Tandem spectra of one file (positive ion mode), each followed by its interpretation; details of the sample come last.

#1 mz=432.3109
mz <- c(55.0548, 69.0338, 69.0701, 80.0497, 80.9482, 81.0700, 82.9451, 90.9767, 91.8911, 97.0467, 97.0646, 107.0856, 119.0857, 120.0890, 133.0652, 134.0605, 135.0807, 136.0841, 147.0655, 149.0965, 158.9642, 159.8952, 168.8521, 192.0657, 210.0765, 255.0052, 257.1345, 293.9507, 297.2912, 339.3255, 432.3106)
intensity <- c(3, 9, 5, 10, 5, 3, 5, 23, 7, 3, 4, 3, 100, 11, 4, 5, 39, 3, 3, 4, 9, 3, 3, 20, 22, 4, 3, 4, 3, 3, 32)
label <- c(NA, "C4H5O+", "C5H9+", "C5H6N+", NA, NA, NA, NA, NA, NA, NA, NA, "C9H11+", NA, NA, "C8H8NO+", "C9H11O+", NA, NA, NA, NA, NA, NA, "C10H10NO3+", "C10H12NO4+", NA, NA, NA, NA, NA, "precursor")
Interpretation: The ion is C26H42NO4+. Estimated probability 0.99. Retention 6.6 min.

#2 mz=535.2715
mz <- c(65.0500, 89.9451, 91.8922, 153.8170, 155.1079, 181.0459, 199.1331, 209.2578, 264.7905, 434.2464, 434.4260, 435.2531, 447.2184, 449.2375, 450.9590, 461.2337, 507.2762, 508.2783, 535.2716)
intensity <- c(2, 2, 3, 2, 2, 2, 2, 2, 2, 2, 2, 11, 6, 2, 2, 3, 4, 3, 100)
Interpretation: Unassigned. Retention 7.1 min.

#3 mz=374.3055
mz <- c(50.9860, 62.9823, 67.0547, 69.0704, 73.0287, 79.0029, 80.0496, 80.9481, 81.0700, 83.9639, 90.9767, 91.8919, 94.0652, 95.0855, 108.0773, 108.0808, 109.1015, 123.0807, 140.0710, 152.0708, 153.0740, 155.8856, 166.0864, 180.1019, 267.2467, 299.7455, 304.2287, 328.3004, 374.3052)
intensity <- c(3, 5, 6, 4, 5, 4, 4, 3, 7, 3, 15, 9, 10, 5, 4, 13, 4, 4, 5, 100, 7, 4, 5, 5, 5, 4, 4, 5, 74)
label <- c(NA, NA, "C5H7+", "C5H9+", "C3H5O2+", NA, NA, NA, "C6H9+", NA, NA, NA, "C6H8N+", "C7H11+", NA, "C7H10N+", "C8H13+", "C8H11O+", "C7H10NO2+", "C8H10NO2+", NA, NA, "C9H12NO2+", "C10H14NO2+", NA, NA, NA, "C23H38N+ (CH2O2 lost)", "precursor")
Interpretation: The ion is C24H40NO2+. Estimated probability 0.98. Retention 7.2 min.

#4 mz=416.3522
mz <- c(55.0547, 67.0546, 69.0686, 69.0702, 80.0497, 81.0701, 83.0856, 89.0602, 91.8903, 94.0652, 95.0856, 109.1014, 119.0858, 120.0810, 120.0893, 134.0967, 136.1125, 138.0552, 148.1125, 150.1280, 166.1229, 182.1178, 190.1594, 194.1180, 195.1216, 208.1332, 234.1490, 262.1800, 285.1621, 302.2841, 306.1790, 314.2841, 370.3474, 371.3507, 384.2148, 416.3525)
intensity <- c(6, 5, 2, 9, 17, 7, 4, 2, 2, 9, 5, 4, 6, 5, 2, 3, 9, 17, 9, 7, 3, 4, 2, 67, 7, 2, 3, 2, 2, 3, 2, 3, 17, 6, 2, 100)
label <- c("C4H7+", "C5H7+", NA, "C5H9+", "C5H6N+", "C6H9+", "C6H11+", NA, NA, "C6H8N+", "C7H11+", "C8H13+", "C9H11+", "C8H10N+", NA, NA, "C9H14N+", "C7H8NO2+", "C10H14N+", "C10H16N+", "C10H16NO+", "C10H16NO2+", NA, "C11H16NO2+", NA, NA, "C14H20NO2+", NA, NA, "C21H36N+", NA, "C22H36N+", "C26H44N+ (CH2O2 lost)", NA, NA, "precursor")
Interpretation: C27H46NO2+; most likely C27H45NO2 as [M+H]+. No structure assigned. Estimated probability 0.84. Retention 7.6 min.

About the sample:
Species: Homo sapiens
Instrument: Q Exactive
Study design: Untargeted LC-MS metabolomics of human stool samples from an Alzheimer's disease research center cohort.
Sample: material: stool
Study: U19 Stanford ADRC Samples
Tags: metabolomics, stool samples
